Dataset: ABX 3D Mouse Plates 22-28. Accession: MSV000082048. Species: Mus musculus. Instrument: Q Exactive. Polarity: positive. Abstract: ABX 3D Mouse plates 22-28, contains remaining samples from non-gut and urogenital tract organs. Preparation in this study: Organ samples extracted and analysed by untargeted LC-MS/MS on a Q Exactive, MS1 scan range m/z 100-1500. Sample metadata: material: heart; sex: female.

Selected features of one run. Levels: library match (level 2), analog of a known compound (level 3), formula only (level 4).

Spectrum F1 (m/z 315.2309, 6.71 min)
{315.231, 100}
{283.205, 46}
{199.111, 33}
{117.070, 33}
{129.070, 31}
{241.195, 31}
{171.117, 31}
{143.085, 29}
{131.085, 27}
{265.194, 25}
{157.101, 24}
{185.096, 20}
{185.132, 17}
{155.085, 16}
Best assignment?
The ion is C21H31O2+. Estimated probability 1.00.
Annotated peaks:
  117.070 C9H9+ loss of C12H22O2
  129.070 C10H9+ loss of C11H22O2
  131.085 C10H11+ loss of C11H20O2
  143.085 C11H11+ loss of C10H20O2
  155.085 C12H11+ loss of C9H20O2
  157.101 C12H13+ loss of C9H18O2
  171.117 C13H15+ loss of C8H16O2
  185.096 C13H13O+ loss of C8H18O
  185.132 C14H17+ loss of C7H14O2
  199.111 C14H15O+ loss of C7H16O
  241.195 C18H25+ loss of C3H6O2
  265.194 C20H25+ loss of CH6O2
  283.205 C20H27O+ loss of CH4O
  315.231 C21H31O2+ precursor

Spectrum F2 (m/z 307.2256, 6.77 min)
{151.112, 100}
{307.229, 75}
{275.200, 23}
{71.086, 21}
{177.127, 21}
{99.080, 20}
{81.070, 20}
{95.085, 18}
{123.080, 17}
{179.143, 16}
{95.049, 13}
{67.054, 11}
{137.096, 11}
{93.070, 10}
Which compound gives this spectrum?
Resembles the [M+H]+ spectrum of FA 18:4 (m/z 277.2162); the precursor differs by +CH2O. That gives C19H30O3 ([M+H]+). The formula is firmer than the structure.
Annotated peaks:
  67.054 C5H7+
  71.086 C5H11+
  81.070 C6H9+
  93.070 C7H9+
  95.049 C6H7O+
  95.085 C7H11+
  99.080 C6H11O+
  123.080 C8H11O+ loss of C11H20O2
  137.096 C9H13O+ loss of C10H18O2
  151.112 C10H15O+ loss of C9H16O2
  177.127 C12H17O+ loss of C7H14O2
  179.143 C12H19O+ loss of C7H12O2
  307.229 C19H31O3+ precursor

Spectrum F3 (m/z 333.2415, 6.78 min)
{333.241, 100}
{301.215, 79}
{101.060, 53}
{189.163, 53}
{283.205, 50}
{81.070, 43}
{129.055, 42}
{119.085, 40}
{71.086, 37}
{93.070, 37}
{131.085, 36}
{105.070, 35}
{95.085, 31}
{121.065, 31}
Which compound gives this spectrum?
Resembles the [M+H-H2O]+ spectrum of PGB1 (CCCCCC(O)C=CC1=C(CCCCCCC(=O)O)C(=O)CC1, m/z 319.2268); the precursor differs by +CH2. That gives C21H33O3+. The formula is firmer than the structure.
Annotated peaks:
  71.086 C5H11+
  81.070 C6H9+
  93.070 C7H9+
  95.085 C7H11+
  101.060 C5H9O2+
  105.070 C8H9+
  119.085 C9H11+
  129.055 C6H9O3+
  131.085 C10H11+
  283.205 C20H27O+ loss of CH6O2
  301.215 C20H29O2+ loss of CH4O
  333.241 C21H33O3+ precursor

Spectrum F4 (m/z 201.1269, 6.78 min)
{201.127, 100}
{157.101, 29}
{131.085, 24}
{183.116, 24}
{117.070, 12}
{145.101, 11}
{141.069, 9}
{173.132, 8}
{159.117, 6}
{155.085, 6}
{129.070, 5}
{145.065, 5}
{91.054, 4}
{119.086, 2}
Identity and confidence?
The ion is C14H17O+. Estimated probability 1.00.
Annotated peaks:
  91.054 C7H7+ loss of C7H10O
  117.070 C9H9+ loss of C5H8O
  119.086 C9H11+ loss of C5H6O
  129.070 C10H9+ loss of C4H8O
  131.085 C10H11+ loss of C4H6O
  141.069 C11H9+ loss of C3H8O
  145.065 C10H9O+ loss of C4H8
  145.101 C11H13+ loss of C3H4O
  155.085 C12H11+ loss of C2H6O
  157.101 C12H13+ loss of C2H4O
  159.117 C12H15+ loss of C2H2O
  173.132 C13H17+ loss of CO
  183.116 C14H15+ loss of H2O
  201.127 C14H17O+ precursor

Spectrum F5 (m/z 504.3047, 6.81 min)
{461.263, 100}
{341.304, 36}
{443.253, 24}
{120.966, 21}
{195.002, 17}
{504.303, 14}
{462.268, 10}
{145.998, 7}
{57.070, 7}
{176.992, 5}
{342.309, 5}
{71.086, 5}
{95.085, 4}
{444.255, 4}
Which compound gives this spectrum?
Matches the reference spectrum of LPE 18:0: C23H48NO7P, ion [M+Na]+.
Annotated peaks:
  95.085 C7H11+
  145.998 C2H6NNaO3P+
  176.992 C3H7NaO5P+
  195.002 C3H9NaO6P+
  341.304 C21H41O3+ loss of C2H7NNaO4P
  443.253 C21H41NaO6P+ loss of C2H7NO
  461.263 C21H43NaO7P+ loss of C2H5N
  504.303 C23H48NNaO7P+ precursor

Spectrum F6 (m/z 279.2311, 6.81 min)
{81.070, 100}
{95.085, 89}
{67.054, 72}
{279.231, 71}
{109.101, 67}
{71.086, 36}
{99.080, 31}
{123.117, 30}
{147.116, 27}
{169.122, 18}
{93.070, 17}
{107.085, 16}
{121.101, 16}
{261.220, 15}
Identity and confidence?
The ion is C18H31O2+. Estimated probability 1.00.
Annotated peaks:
  67.054 C5H7+
  71.086 C5H11+
  81.070 C6H9+ loss of C12H22O2
  93.070 C7H9+ loss of C11H22O2
  95.085 C7H11+ loss of C11H20O2
  99.080 C6H11O+ loss of C12H20O
  107.085 C8H11+ loss of C10H20O2
  109.101 C8H13+ loss of C10H18O2
  121.101 C9H13+ loss of C9H18O2
  123.117 C9H15+ loss of C9H16O2
  147.116 C11H15+ loss of C7H16O2
  169.122 C10H17O2+ loss of C8H14
  261.220 C18H29O+ loss of H2O
  279.231 C18H31O2+ precursor

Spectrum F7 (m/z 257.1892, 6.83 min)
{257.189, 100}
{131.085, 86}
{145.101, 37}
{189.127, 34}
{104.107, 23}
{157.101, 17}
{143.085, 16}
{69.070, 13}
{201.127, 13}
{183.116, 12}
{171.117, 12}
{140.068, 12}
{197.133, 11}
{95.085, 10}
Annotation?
The ion is C18H25O+. Estimated probability 0.99.
Annotated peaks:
  69.070 C5H9+ loss of C13H16O
  95.085 C7H11+ loss of C11H14O
  131.085 C10H11+ loss of C8H14O
  143.085 C11H11+ loss of C7H14O
  145.101 C11H13+ loss of C7H12O
  157.101 C12H13+ loss of C6H12O
  171.117 C13H15+ loss of C5H10O
  183.116 C14H15+ loss of C4H10O
  189.127 C13H17O+ loss of C5H8
  197.133 C15H17+ loss of C3H8O
  201.127 C14H17O+ loss of C4H8
  257.189 C18H25O+ precursor

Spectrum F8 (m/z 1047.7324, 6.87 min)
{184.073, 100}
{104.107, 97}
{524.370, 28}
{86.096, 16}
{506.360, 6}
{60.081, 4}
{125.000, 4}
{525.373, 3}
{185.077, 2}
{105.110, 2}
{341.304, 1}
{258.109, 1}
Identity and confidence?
The ion is C52H109N2O14P2+. Likely class: Glycerophospholipids. Estimated probability 0.99.
Annotated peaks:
  60.081 C3H10N+
  86.096 C5H12N+
  104.107 C5H14NO+
  125.000 C2H6O4P+
  184.073 C5H15NO4P+
  506.360 C26H53NO6P+

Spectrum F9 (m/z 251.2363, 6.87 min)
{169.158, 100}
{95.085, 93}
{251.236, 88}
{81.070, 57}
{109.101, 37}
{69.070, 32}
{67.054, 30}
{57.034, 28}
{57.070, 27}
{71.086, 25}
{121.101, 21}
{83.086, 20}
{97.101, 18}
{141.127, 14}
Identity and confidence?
The ion is C17H31O+. Estimated probability 1.00.
Annotated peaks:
  57.034 C3H5O+ loss of C14H26
  57.070 C4H9+ loss of C13H22O
  67.054 C5H7+ loss of C12H24O
  69.070 C5H9+ loss of C12H22O
  71.086 C5H11+ loss of C12H20O
  81.070 C6H9+ loss of C11H22O
  83.086 C6H11+ loss of C11H20O
  95.085 C7H11+ loss of C10H20O
  97.101 C7H13+ loss of C10H18O
  109.101 C8H13+ loss of C9H18O
  121.101 C9H13+ loss of C8H18O
  141.127 C9H17O+ loss of C8H14
  169.158 C11H21O+ loss of C6H10
  251.236 C17H31O+ precursor

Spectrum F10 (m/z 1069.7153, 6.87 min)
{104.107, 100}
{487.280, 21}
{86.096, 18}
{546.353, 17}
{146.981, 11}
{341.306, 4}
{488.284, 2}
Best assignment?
The ion is C52H108N2NaO14P2+. Estimated probability 0.99.
Annotated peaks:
  86.096 C5H12N+
  104.107 C5H14NO+
  146.981 C2H5NaO4P+

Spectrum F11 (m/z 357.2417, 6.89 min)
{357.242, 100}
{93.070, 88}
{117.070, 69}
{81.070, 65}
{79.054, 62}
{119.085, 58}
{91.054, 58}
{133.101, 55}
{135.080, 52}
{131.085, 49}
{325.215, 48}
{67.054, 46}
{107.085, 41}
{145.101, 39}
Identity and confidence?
The ion is C23H33O3+. Estimated probability 1.00.
Annotated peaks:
  67.054 C5H7+
  79.054 C6H7+
  81.070 C6H9+
  91.054 C7H7+
  93.070 C7H9+
  107.085 C8H11+
  117.070 C9H9+
  119.085 C9H11+
  131.085 C10H11+
  133.101 C10H13+
  135.080 C9H11O+
  145.101 C11H13+
  325.215 C22H29O2+ loss of CH4O
  357.242 C23H33O3+ precursor

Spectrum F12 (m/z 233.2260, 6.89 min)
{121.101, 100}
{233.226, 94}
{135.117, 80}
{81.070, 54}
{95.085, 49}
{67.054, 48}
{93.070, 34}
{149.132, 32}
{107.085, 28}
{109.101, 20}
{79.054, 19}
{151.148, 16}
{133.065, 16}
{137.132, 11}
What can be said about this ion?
The ion is C17H29+. Estimated probability 1.00.
Annotated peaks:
  67.054 C5H7+ loss of C12H22
  79.054 C6H7+ loss of C11H22
  81.070 C6H9+ loss of C11H20
  93.070 C7H9+ loss of C10H20
  95.085 C7H11+ loss of C10H18
  107.085 C8H11+ loss of C9H18
  109.101 C8H13+ loss of C9H16
  121.101 C9H13+ loss of C8H16
  135.117 C10H15+ loss of C7H14
  137.132 C10H17+ loss of C7H12
  149.132 C11H17+ loss of C6H12
  151.148 C11H19+ loss of C6H10
  233.226 C17H29+ precursor

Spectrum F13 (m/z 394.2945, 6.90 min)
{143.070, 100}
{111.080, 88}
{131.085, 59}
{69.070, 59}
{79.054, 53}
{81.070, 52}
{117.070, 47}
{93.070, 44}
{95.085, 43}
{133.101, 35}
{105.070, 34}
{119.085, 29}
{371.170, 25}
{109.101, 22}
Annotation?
Best ion formula, uncertain: C23H40NO4+. Estimated probability 0.63.
Annotated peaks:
  69.070 C5H9+
  79.054 C6H7+
  81.070 C6H9+
  93.070 C7H9+
  95.085 C7H11+
  105.070 C8H9+
  109.101 C8H13+
  111.080 C7H11O+
  117.070 C9H9+
  119.085 C9H11+
  131.085 C10H11+
  133.101 C10H13+
  143.070 C7H11O3+

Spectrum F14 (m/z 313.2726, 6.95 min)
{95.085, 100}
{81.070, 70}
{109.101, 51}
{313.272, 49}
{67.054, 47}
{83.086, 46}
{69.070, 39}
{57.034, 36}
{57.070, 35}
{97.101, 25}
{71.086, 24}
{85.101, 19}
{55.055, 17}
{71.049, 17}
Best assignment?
The ion is C19H37O3+. Likely class: Glycerolipids. May be an in-source fragment. Estimated probability 1.00.
Annotated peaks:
  55.055 C4H7+
  57.034 C3H5O+
  57.070 C4H9+
  67.054 C5H7+
  69.070 C5H9+
  71.049 C4H7O+
  71.086 C5H11+
  81.070 C6H9+
  83.086 C6H11+
  85.101 C6H13+
  95.085 C7H11+
  97.101 C7H13+
  109.101 C8H13+
  313.272 C19H37O3+ precursor

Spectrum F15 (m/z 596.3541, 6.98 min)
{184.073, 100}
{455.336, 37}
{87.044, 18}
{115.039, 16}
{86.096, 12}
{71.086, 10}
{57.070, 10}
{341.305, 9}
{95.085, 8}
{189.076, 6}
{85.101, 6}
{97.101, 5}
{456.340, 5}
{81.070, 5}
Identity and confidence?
The ion is C28H55NO10P+. Likely class: Glycerophospholipids. Estimated probability 1.00.
Annotated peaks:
  57.070 C4H9+
  71.086 C5H11+
  81.070 C6H9+
  85.101 C6H13+
  86.096 C5H12N+
  87.044 C4H7O2+
  95.085 C7H11+
  97.101 C7H13+
  115.039 C5H7O3+
  184.073 C5H15NO4P+
  189.076 C8H13O5+
  341.305 C21H41O3+
  455.336 C26H47O6+ loss of C2H8NO4P

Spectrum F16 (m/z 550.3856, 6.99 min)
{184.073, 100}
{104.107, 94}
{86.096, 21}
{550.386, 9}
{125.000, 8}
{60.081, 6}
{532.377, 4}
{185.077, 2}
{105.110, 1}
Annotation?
[M+H]+ of LPC 20:1, C28H56NO7P (rule-based lipid annotation).
Annotated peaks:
  60.081 C3H10N+
  86.096 C5H12N+
  104.107 C5H14NO+
  125.000 C2H6O4P+
  184.073 C5H15NO4P+
  550.386 C28H57NO7P+ precursor

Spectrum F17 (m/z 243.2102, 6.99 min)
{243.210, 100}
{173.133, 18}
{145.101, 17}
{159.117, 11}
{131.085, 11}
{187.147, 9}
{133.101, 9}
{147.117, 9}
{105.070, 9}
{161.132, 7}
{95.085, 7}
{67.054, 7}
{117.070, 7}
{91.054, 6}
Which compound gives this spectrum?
The ion is C18H27+. Estimated probability 1.00.
Annotated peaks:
  67.054 C5H7+ loss of C13H20
  91.054 C7H7+ loss of C11H20
  95.085 C7H11+ loss of C11H16
  105.070 C8H9+ loss of C10H18
  117.070 C9H9+ loss of C9H18
  131.085 C10H11+ loss of C8H16
  133.101 C10H13+ loss of C8H14
  145.101 C11H13+ loss of C7H14
  147.117 C11H15+ loss of C7H12
  159.117 C12H15+ loss of C6H12
  161.132 C12H17+ loss of C6H10
  173.133 C13H17+ loss of C5H10
  187.147 C14H19+ loss of C4H8
  243.210 C18H27+ precursor

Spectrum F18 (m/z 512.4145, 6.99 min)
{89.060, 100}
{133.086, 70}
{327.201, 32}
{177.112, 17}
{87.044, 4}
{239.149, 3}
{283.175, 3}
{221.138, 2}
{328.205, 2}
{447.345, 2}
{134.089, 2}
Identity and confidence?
Ion C26H58NO8+, likely [M+NH4]+ of C26H54O8; structure open. Likely class: Organooxygen compounds. Estimated probability 0.96.
Structure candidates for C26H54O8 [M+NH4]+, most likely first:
  Dodecylheptaglycol, CCCCCCCCCCCCOCCOCCOCCOCCOCCOCCOCCO: 0.30
  CCCCCCCCCCC(C)OCCOCCOCCOCCOCCOCCOCCO (in silico): 0.05
  none of these: 0.65
Annotated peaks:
  89.060 C4H9O2+
  133.086 C6H13O3+
  177.112 C8H17O4+
  327.201 C14H31O8+ loss of C12H27N

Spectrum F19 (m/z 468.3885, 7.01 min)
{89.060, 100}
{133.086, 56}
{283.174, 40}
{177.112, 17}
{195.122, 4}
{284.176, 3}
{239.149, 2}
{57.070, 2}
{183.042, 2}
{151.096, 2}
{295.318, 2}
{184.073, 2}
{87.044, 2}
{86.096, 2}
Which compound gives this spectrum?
Ion C24H54NO7+, likely [M+NH4]+ of C24H50O7; structure open. Estimated probability 0.90.
Structure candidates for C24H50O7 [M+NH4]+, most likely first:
  Hexaethylene glycol monododecyl ether, CCCCCCCCCCCCOCCOCCOCCOCCOCCOCCO: 0.15
  CCCCCCCCCCC(C)OCCOCCOCCOCCOCCOCCO (in silico): 0.05
  CCCCCCCC(CCCC)OCCOCCOCCOCCOCCOCCO: 0.04
  none of these: 0.76
Annotated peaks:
  195.122 C8H19O5+
  283.174 C12H27O7+ loss of C12H27N

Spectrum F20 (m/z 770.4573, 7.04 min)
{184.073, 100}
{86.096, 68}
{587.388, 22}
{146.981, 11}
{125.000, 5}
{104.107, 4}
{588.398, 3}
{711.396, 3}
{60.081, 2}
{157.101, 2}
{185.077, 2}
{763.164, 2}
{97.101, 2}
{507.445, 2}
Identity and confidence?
Not annotated.

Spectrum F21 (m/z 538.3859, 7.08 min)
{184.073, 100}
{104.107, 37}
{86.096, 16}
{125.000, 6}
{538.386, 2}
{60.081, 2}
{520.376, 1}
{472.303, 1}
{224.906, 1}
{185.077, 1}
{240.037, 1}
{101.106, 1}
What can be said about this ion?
Level 3: LPC 19:0 | C27H56NO7P | [M+H]+.
Annotated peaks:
  86.096 C5H12N+
  104.107 C5H14NO+
  125.000 C2H6O4P+
  184.073 C5H15NO4P+
  538.386 C27H57NO7P+ precursor

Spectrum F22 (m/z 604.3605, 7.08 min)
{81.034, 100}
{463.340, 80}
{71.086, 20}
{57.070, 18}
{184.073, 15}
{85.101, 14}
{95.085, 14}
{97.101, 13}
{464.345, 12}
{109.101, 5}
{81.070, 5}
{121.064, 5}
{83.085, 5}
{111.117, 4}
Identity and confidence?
The ion is C30H55NO9P+. Estimated probability 0.94.
Annotated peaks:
  57.070 C4H9+
  71.086 C5H11+
  81.034 C5H5O+
  81.070 C6H9+
  83.085 C6H11+
  85.101 C6H13+
  95.085 C7H11+
  97.101 C7H13+
  109.101 C8H13+
  121.064 C8H9O+
  184.073 C5H15NO4P+
  463.340 C28H47O5+ loss of C2H8NO4P

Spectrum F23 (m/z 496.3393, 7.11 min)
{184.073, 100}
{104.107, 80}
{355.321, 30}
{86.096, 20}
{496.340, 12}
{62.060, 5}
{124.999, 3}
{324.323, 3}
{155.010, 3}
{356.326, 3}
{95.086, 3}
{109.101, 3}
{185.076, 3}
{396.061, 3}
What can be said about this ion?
The ion is C24H51NO7P+. Likely class: Glycerophospholipids. Estimated probability 1.00.
Annotated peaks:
  62.060 C2H8NO+
  86.096 C5H12N+
  104.107 C5H14NO+
  184.073 C5H15NO4P+
  355.321 C22H43O3+ loss of C2H8NO4P
  496.340 C24H51NO7P+ precursor

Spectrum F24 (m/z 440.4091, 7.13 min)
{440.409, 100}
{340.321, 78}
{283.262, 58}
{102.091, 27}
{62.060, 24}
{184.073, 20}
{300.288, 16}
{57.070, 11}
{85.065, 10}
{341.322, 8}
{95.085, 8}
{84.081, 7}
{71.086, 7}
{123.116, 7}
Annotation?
Ion C27H54NO3+, likely [M+H]+ of C27H53NO3; structure open. Estimated probability 0.96.
Structure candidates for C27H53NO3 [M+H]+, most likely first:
  CCCCCCCCCCCCCCCC(=O)OCCN1C(C)(C)CC(O)CC1(C)C (in silico): 0.20
  none of these: 0.80
Annotated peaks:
  57.070 C4H9+
  62.060 C2H8NO+
  71.086 C5H11+
  84.081 C5H10N+
  85.065 C5H9O+
  95.085 C7H11+
  102.091 C5H12NO+
  123.116 C9H15+
  283.262 C18H35O2+ loss of C9H19NO
  300.288 C18H38NO2+ loss of C9H16O
  340.321 C21H42NO2+ loss of C6H12O
  440.409 C27H54NO3+ precursor

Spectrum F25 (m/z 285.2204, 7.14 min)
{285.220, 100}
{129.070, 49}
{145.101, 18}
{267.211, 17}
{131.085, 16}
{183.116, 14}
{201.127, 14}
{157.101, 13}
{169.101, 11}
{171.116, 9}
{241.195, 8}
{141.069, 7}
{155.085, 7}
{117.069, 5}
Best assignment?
The ion is C20H29O+. Estimated probability 1.00.
Annotated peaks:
  117.069 C9H9+ loss of C11H20O
  129.070 C10H9+ loss of C10H20O
  131.085 C10H11+ loss of C10H18O
  141.069 C11H9+ loss of C9H20O
  145.101 C11H13+ loss of C9H16O
  155.085 C12H11+ loss of C8H18O
  157.101 C12H13+ loss of C8H16O
  169.101 C13H13+ loss of C7H16O
  171.116 C13H15+ loss of C7H14O
  183.116 C14H15+ loss of C6H14O
  201.127 C14H17O+ loss of C6H12
  241.195 C18H25+ loss of C2H4O
  267.211 C20H27+ loss of H2O
  285.220 C20H29O+ precursor

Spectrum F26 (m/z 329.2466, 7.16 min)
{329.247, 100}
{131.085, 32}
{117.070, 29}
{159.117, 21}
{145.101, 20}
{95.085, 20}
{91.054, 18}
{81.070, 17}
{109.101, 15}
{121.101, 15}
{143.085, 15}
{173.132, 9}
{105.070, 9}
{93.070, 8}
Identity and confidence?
The ion is C22H33O2+. Estimated probability 1.00.
Annotated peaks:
  81.070 C6H9+
  91.054 C7H7+
  93.070 C7H9+
  95.085 C7H11+
  105.070 C8H9+
  109.101 C8H13+
  117.070 C9H9+
  121.101 C9H13+
  131.085 C10H11+ loss of C12H22O2
  143.085 C11H11+ loss of C11H22O2
  145.101 C11H13+ loss of C11H20O2
  159.117 C12H15+ loss of C10H18O2
  173.132 C13H17+ loss of C9H16O2
  329.247 C22H33O2+ precursor

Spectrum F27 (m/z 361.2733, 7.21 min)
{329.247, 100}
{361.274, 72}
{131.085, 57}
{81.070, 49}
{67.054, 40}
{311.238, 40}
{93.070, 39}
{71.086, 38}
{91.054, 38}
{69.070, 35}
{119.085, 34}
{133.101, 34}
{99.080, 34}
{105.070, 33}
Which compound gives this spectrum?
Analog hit: Butaprost | CCCC1(C(O)CC=CC2C(O)CC(=O)C2CCCCCCC(=O)OC)CCC1 | [M+H-2H2O]+ | delta -12.0000 | -C. That gives C23H37O3+. The link is tentative.
Annotated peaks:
  67.054 C5H7+
  69.070 C5H9+
  81.070 C6H9+
  91.054 C7H7+
  93.070 C7H9+
  105.070 C8H9+
  119.085 C9H11+
  131.085 C10H11+
  133.101 C10H13+
  311.238 C22H31O+ loss of CH6O2
  329.247 C22H33O2+ loss of CH4O
  361.274 C23H37O3+ precursor

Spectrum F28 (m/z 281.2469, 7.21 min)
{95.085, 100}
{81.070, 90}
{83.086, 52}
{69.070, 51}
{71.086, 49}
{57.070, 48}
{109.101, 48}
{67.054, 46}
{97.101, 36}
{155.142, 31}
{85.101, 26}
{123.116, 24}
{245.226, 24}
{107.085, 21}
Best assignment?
The ion is C18H33O2+. Estimated probability 1.00.
Structure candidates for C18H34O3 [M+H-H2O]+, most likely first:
  10-Oxooctadecanoic acid, CCCCCCCCC(=O)CCCCCCCCC(=O)O: 0.30
  FA 18:1+1O, CCCCCCCCC1OC1CCCCCCCC(=O)O: 0.03
  none of these: 0.67
Annotated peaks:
  57.070 C4H9+
  67.054 C5H7+
  69.070 C5H9+
  71.086 C5H11+
  81.070 C6H9+
  83.086 C6H11+ loss of C12H22O2
  85.101 C6H13+ loss of C12H20O2
  95.085 C7H11+ loss of C11H22O2
  97.101 C7H13+ loss of C11H20O2
  107.085 C8H11+ loss of C10H22O2
  109.101 C8H13+ loss of C10H20O2
  123.116 C9H15+ loss of C9H18O2
  155.142 C10H19O+ loss of C8H14O
  245.226 C18H29+ loss of 2 H2O

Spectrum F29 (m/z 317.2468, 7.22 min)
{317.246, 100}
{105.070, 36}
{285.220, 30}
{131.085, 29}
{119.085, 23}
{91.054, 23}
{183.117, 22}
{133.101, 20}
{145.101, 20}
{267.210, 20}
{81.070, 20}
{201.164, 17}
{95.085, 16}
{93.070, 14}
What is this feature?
The ion is C21H33O2+. Estimated probability 1.00.
Annotated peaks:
  81.070 C6H9+
  91.054 C7H7+
  93.070 C7H9+
  95.085 C7H11+
  105.070 C8H9+
  119.085 C9H11+ loss of C12H22O2
  131.085 C10H11+ loss of C11H22O2
  133.101 C10H13+ loss of C11H20O2
  145.101 C11H13+ loss of C10H20O2
  201.164 C15H21+ loss of C6H12O2
  267.210 C20H27+ loss of CH6O2
  285.220 C20H29O+ loss of CH4O
  317.246 C21H33O2+ precursor

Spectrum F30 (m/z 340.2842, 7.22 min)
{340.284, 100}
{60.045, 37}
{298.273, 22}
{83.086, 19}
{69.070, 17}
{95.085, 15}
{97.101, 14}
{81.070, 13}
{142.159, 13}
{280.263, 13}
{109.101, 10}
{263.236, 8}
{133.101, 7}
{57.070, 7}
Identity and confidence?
Ion C20H38NO3+, likely [M+H]+ of C20H37NO3; structure open. Estimated probability 0.80.
Annotated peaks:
  57.070 C4H9+
  60.045 C2H6NO+
  69.070 C5H9+
  81.070 C6H9+
  83.086 C6H11+
  95.085 C7H11+
  97.101 C7H13+
  109.101 C8H13+
  133.101 C10H13+
  142.159 C9H20N+ loss of C11H18O3
  263.236 C18H31O+ loss of C2H7NO2
  280.263 C18H34NO+ loss of C2H4O2
  298.273 C18H36NO2+ loss of C2H2O
  340.284 C20H38NO3+ precursor

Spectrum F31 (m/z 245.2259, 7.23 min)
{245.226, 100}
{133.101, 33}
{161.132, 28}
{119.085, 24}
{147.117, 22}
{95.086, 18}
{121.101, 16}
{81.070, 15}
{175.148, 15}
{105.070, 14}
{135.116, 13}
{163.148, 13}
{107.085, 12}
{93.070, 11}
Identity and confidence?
The ion is C18H29+. Estimated probability 1.00.
Annotated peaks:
  81.070 C6H9+ loss of C12H20
  93.070 C7H9+ loss of C11H20
  95.086 C7H11+ loss of C11H18
  105.070 C8H9+ loss of C10H20
  107.085 C8H11+ loss of C10H18
  119.085 C9H11+ loss of C9H18
  121.101 C9H13+ loss of C9H16
  133.101 C10H13+ loss of C8H16
  135.116 C10H15+ loss of C8H14
  147.117 C11H15+ loss of C7H14
  161.132 C12H17+ loss of C6H12
  163.148 C12H19+ loss of C6H10
  175.148 C13H19+ loss of C5H10
  245.226 C18H29+ precursor

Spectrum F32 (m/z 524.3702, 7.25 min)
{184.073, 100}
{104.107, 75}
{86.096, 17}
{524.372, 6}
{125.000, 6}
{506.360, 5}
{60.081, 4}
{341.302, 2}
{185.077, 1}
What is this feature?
Lipid: LPC 18:0 (C26H54NO7P, [M+H]+). Branching and the place of the chain on the backbone are not determined.
Annotated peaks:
  60.081 C3H10N+
  86.096 C5H12N+
  104.107 C5H14NO+
  125.000 C2H6O4P+
  184.073 C5H15NO4P+
  506.360 C26H53NO6P+ loss of H2O
  524.372 C26H55NO7P+ precursor

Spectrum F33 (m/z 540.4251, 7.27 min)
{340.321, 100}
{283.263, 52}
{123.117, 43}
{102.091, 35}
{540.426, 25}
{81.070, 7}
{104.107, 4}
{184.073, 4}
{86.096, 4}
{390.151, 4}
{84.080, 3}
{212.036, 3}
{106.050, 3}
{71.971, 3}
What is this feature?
The ion is C31H58NO6+. Likely class: Fatty Acyls. Estimated probability 0.99.
Annotated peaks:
  81.070 C6H9+
  102.091 C5H12NO+
  104.107 C5H14NO+
  123.117 C9H15+
  283.263 C18H35O2+
  340.321 C21H42NO2+
  540.426 C31H58NO6+ precursor
